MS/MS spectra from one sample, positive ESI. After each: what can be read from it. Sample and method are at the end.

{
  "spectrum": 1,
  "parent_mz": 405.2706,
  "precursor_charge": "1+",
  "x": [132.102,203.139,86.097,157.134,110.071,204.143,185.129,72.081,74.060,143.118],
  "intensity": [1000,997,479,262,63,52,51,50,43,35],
  "annotation": ["C6H14NO2+","C9H19N2O3+","C5H12N+","C8H17N2O+","C5H8N3+","","C9H17N2O2+","C4H10N+","C3H8NO+",""]
}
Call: The ion is C18H37N4O6+. Estimated probability 0.93. Retention time: 0.6 min.

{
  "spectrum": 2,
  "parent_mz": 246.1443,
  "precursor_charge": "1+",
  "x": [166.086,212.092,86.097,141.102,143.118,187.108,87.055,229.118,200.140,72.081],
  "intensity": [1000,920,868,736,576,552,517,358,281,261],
  "annotation": ["C9H12NO2+ (CH8N2O2 lost)","","C5H12N+","C7H13N2O+","C7H15N2O+","C8H15N2O3+ (C2H5NO lost)","C3H7N2O+","C10H17N2O4+ (NH3 lost)","C9H18N3O2+ (CH2O2 lost)","C4H10N+"]
}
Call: Ion C10H20N3O4+, likely [M+H]+ of C10H19N3O4; structure open. Likely class: Carboxylic acids and derivatives. Estimated probability 0.97. Retention time: 0.5 min.
Candidates for C10H19N3O4 [M+H]+, with the chance of each: 18% Asparaginyl-Isoleucine, CCC(C)C(NC(=O)C(N)CC(N)=O)C(=O)O | 4% Asn-Leu, CC(C)CC(NC(=O)C(N)CC(N)=O)C(=O)O | 78% something else

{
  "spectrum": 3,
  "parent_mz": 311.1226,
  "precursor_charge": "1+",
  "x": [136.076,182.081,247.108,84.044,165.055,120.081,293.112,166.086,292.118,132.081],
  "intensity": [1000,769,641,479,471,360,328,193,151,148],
  "annotation": ["C8H10NO+","C9H12NO3+","C13H15N2O3+ (CH2O2 + H2O lost)","C4H6NO+","C9H9O3+","C8H10N+","C14H17N2O5+ (H2O lost)","C9H12NO2+","",""]
}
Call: Tentative: alpha-Glutamyl-Tyrosine (C14H18N2O6, [M+H]+), c1cc(CC(N=C(O)C(N)CCC(=O)O)C(=O)O)ccc1O, or a close isomer. Belongs to Carboxylic acids and derivatives. Retention time: 0.5 min.

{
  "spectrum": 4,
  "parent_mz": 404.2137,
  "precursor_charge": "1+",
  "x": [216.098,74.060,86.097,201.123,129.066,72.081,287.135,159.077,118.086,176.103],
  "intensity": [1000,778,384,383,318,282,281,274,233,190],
  "annotation": ["C8H14N3O4+","C3H8NO+","C5H12N+","C9H17N2O3+","C5H9N2O2+","C4H10N+","C11H19N4O5+","C6H11N2O3+","C5H12NO2+","C6H14N3O3+"]
}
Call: Ion C16H30N5O7+, likely [M+H]+ of C16H29N5O7; structure open. Likely class: Carboxylic acids and derivatives. Estimated probability 0.98. Retention time: 0.5 min.
Candidates for C16H29N5O7 [M+H]+, with the chance of each: 20% CC(NC(=O)C(CC(N)=O)NC(=O)C(N)C(C)O)C(=O)NC(C(=O)O)C(C)C (in silico) | 80% something else

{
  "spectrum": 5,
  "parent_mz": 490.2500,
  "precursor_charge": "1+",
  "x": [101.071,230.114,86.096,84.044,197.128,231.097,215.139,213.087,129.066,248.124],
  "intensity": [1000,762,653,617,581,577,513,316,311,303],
  "annotation": ["C4H9N2O+","C9H16N3O4+","C5H12N+","C4H6NO+","C10H17N2O2+","C9H15N2O5+","C10H19N2O3+","C9H13N2O4+","C5H9N2O2+","C9H18N3O5+"]
}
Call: Ion C20H36N5O9+, likely [M+H]+ of C20H35N5O9; structure open. Estimated probability 0.92. Retention time: 0.5 min.

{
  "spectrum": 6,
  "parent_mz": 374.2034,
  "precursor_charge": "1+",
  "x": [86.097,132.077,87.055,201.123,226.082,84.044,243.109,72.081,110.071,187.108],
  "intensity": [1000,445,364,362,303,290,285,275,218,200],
  "annotation": ["C5H12N+","C4H10N3O2+","C3H7N2O+","C9H17N2O3+","C9H12N3O4+","C4H6NO+","C9H15N4O4+","C4H10N+","C5H8N3+","C8H15N2O3+"]
}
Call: Ion C15H28N5O6+, likely [M+H]+ of C15H27N5O6; structure open. Likely class: Polypeptides. Estimated probability 0.98. Retention time: 0.6 min.
Candidates for C15H27N5O6 [M+H]+, with the chance of each: 9% Asn-Gln-Ile, CCC(C)C(NC(=O)C(CCC(N)=O)NC(=O)C(N)CC(N)=O)C(=O)O | 7% Asn-Gln-Leu, CC(C)CC(NC(=O)C(CCC(N)=O)NC(=O)C(N)CC(N)=O)C(=O)O | 84% something else

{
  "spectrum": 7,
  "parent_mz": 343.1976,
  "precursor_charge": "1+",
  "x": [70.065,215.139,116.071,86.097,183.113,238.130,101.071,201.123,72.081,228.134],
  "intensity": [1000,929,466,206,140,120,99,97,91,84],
  "annotation": ["C4H8N+","C10H19N2O3+","C5H10NO2+","C5H12N+","C9H15N2O2+","","C4H9N2O+","C9H17N2O3+","C4H10N+","C10H18N3O3+"]
}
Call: Ion C15H27N4O5+, likely [M+H]+ of C15H26N4O5; structure open. Estimated probability 0.97. Retention time: 0.6 min.

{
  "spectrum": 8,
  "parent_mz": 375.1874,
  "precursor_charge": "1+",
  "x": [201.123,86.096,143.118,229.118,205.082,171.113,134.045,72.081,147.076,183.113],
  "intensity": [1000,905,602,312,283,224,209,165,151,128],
  "annotation": ["C9H17N2O3+","C5H12N+","C7H15N2O+","C10H17N2O4+","C7H13N2O5+","C8H15N2O2+","C4H8NO4+","C4H10N+","C5H11N2O3+","C9H15N2O2+"]
}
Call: Ion C15H27N4O7+, likely [M+H]+ of C15H26N4O7; structure open. Likely class: Polypeptides. Estimated probability 0.93. Retention time: 0.5 min.

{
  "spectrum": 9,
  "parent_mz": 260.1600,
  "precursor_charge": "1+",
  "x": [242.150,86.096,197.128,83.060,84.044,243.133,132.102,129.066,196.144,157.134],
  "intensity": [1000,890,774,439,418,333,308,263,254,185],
  "annotation": ["C11H20N3O3+ (H2O lost)","C5H12N+","C10H17N2O2+ (CH5NO2 lost)","C4H7N2+","C4H6NO+","C11H19N2O4+ (NH3 lost)","C6H14NO2+","C5H9N2O2+","C10H18N3O+ (CH2O2 + H2O lost)","C8H17N2O+"]
}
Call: Ion C11H22N3O4+, likely [M+H]+ of C11H21N3O4; structure open. Likely class: Carboxylic acids and derivatives. Estimated probability 1.00. Retention time: 0.5 min.
Candidates for C11H21N3O4 [M+H]+, with the chance of each: 10% Gln-Ile, CCC(C)C(NC(=O)C(N)CCC(N)=O)C(=O)O | 6% Gln-Leu, CC(C)CC(NC(=O)C(N)CCC(N)=O)C(=O)O | 84% something else

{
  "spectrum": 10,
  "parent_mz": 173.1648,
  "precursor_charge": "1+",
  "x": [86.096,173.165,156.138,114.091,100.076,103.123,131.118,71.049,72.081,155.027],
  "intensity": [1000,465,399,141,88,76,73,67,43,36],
  "annotation": ["C5H12N+ (C4H9NO lost)","precursor","C9H18NO+ (NH3 lost)","C6H12NO+ (C3H9N lost)","C5H10NO+ (C4H11N lost)","C5H15N2+ (C4H6O lost)","C6H15N2O+ (C3H6 lost)","C4H7O+","C4H10N+",""]
}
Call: The ion is C9H21N2O+. Likely class: Carboximidic acids and derivatives. Estimated probability 1.00. Retention time: 0.4 min.

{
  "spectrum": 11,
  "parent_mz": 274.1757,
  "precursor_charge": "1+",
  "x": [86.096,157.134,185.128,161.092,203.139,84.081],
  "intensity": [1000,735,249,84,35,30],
  "annotation": ["C5H12N+","C8H17N2O+","C9H17N2O2+ (C3H7NO2 lost)","C6H13N2O3+","",""]
}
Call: Ion C12H24N3O4+, likely [M+H]+ of C12H23N3O4; structure open. Likely class: Polypeptides. Estimated probability 0.98. Retention time: 0.5 min.
Candidates for C12H23N3O4 [M+H]+, with the chance of each: 15% Ile-Ala-Ala, CCC(C)C(N)C(=O)NC(C)C(=O)NC(C)C(=O)O | 11% Leu-Ala-Ala, CC(C)CC(N)C(=O)NC(C)C(=O)NC(C)C(=O)O | 74% something else

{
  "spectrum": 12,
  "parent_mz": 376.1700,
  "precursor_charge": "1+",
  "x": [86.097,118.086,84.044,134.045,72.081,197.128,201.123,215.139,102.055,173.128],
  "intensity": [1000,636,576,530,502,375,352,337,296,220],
  "annotation": ["C5H12N+","C5H12NO2+","C4H6NO+","C4H8NO4+","C4H10N+","C10H17N2O2+","C9H17N2O3+","C10H19N2O3+","C4H8NO2+","C8H17N2O2+"]
}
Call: Ion C15H26N3O8+, likely [M+H]+ of C15H25N3O8; structure open. Estimated probability 0.95. Retention time: 0.5 min.

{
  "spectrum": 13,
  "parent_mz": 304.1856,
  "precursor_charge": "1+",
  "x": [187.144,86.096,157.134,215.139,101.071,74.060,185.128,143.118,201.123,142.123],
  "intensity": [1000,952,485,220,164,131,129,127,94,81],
  "annotation": ["C9H19N2O2+","C5H12N+","C8H17N2O+","C10H19N2O3+ (C3H7NO2 lost)","C4H9N2O+","C3H8NO+","C9H17N2O2+","C7H15N2O+","C9H17N2O3+","C8H16NO+"]
}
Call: Ion C13H26N3O5+, likely [M+H]+ of C13H25N3O5; structure open. Likely class: Polypeptides. Estimated probability 0.98. Retention time: 0.5 min.
Candidates for C13H25N3O5 [M+H]+, with the chance of each: 11% Leu-Ala-Thr, CC(C)CC(N)C(=O)NC(C)C(=O)NC(C(=O)O)C(C)O | 89% something else

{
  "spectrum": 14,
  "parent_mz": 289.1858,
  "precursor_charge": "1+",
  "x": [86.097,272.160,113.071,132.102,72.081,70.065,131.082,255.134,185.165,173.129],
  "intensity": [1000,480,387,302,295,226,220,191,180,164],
  "annotation": ["C5H12N+","C12H22N3O4+ (NH3 lost)","C5H9N2O+","C6H14NO2+","C4H10N+","C4H8N+","C5H11N2O2+","","C10H21N2O+","C8H17N2O2+"]
}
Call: The ion is C12H25N4O4+. Estimated probability 0.99. Retention time: 0.6 min.

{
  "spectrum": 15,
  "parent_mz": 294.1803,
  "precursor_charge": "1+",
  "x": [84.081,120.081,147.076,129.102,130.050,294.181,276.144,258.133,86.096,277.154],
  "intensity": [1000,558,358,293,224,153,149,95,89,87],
  "annotation": ["C5H10N+","C8H10N+","C5H11N2O3+","C6H13N2O+","C5H8NO3+","precursor","","","C5H12N+","C15H21N2O3+ (NH3 lost)"]
}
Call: The ion is C15H24N3O3+. Likely class: Carboxylic acids and derivatives. Estimated probability 1.00. Retention time: 0.4 min.

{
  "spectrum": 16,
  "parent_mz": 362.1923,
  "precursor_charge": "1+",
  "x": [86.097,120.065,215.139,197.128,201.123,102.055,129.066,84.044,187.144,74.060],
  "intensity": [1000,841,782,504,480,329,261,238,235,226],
  "annotation": ["C5H12N+","C4H10NO3+","C10H19N2O3+","C10H17N2O2+","C9H17N2O3+","C4H8NO2+","C5H9N2O2+","C4H6NO+","C9H19N2O2+","C3H8NO+"]
}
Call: Ion C15H28N3O7+, likely [M+H]+ of C15H27N3O7; structure open. Likely class: Polypeptides. Estimated probability 0.95. Retention time: 0.5 min.
Candidates for C15H27N3O7 [M+H]+, with the chance of each: 12% Leu-Thr-Glu, CC(C)CC(N)C(=O)NC(C(=O)NC(CCC(=O)O)C(=O)O)C(C)O | 9% Ile-Thr-Glu, CCC(C)C(N)C(=O)NC(C(=O)NC(CCC(=O)O)C(=O)O)C(C)O | 79% something else

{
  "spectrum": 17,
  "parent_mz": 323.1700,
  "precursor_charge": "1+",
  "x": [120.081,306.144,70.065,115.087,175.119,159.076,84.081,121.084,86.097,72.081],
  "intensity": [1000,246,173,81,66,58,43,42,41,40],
  "annotation": ["C8H10N+","C15H20N3O4+ (NH3 lost)","C4H8N+","C5H11N2O+","C6H15N4O2+","C6H11N2O3+","","","","C4H10N+"]
}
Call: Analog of 2-(2-amino-3-phenylpropanamido)-5-carbamimidamidopentanoic acid (NC(N)=NCCCC(NC(=O)C(N)Cc1ccccc1)C(=O)O); mass difference +0.9840, +O -HN. 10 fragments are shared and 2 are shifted. Ion C15H23N4O4+, neutral C15H22N4O4. The formula is firmer than the structure. Retention time: 0.5 min.

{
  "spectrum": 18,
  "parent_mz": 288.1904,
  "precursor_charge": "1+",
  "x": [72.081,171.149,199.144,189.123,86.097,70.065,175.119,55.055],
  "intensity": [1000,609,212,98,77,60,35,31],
  "annotation": ["C4H10N+","C9H19N2O+","C10H19N2O2+ (C3H7NO2 lost)","C8H17N2O3+ (C5H9NO lost)","C5H12N+","C4H8N+","",""]
}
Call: Ion C13H26N3O4+, likely [M+H]+ of C13H25N3O4; structure open. Likely class: Polypeptides. Estimated probability 0.99. Retention time: 0.5 min.
Candidates for C13H25N3O4 [M+H]+, with the chance of each: 27% Val-Val-Ala, CC(NC(=O)C(NC(=O)C(N)C(C)C)C(C)C)C(=O)O | 7% Val-Ala-Val, CC(NC(=O)C(N)C(C)C)C(=O)NC(C(=O)O)C(C)C | 66% something else

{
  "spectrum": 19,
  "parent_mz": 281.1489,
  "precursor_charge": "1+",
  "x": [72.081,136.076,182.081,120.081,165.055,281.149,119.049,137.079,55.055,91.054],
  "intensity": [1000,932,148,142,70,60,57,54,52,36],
  "annotation": ["C4H10N+","C8H10NO+","C9H12NO3+ (C5H9NO lost)","","C9H9O3+","precursor","C8H7O+","","C4H7+","C7H7+"]
}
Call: Tentative: Val-Tyr (C14H20N2O4, [M+H]+), CC(C)C(N)C(=O)NC(Cc1ccc(O)cc1)C(=O)O, or a close isomer. Could also be Tyrosyl-Valine (CC(C)C(NC(=O)C(N)Cc1ccc(O)cc1)C(=O)O). (Organic acids and derivatives / Carboxylic acids and derivatives). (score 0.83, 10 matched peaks). Retention time: 0.5 min.

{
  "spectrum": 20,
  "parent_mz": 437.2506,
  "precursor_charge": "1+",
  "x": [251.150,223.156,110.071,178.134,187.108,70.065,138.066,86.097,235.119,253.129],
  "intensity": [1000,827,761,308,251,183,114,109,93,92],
  "annotation": ["C12H19N4O2+","C11H19N4O+","C5H8N3+","C10H16N3+","C8H15N2O3+","C4H8N+","C6H8N3O+","C5H12N+","C11H15N4O2+","C11H17N4O3+"]
}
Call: Ion C20H33N6O5+, likely [M+H]+ of C20H32N6O5; structure open. Likely class: Polypeptides. Estimated probability 0.96. Retention time: 0.5 min.
Candidates for C20H32N6O5 [M+H]+, with the chance of each: 9% CCC(C)C(NC(=O)C(N)Cc1cnc[nH]1)C(=O)N1CCCC1C(=O)NC(C)C(=O)O (in silico) | 4% CC(C)CC(NC(=O)C(N)Cc1cnc[nH]1)C(=O)N1CCCC1C(=O)NC(C)C(=O)O (in silico) | 87% something else

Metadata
Sample origin: Homo sapiens
Acquired on: Q Exactive
Preparation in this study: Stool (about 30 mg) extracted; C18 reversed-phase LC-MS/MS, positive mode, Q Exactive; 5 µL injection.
This injection: method: C18 reversed-phase, positive mode, Q Exactive; material: feces; clinical group: inflammatory bowel disease
Project: SEED - Hyperbaric
MassIVE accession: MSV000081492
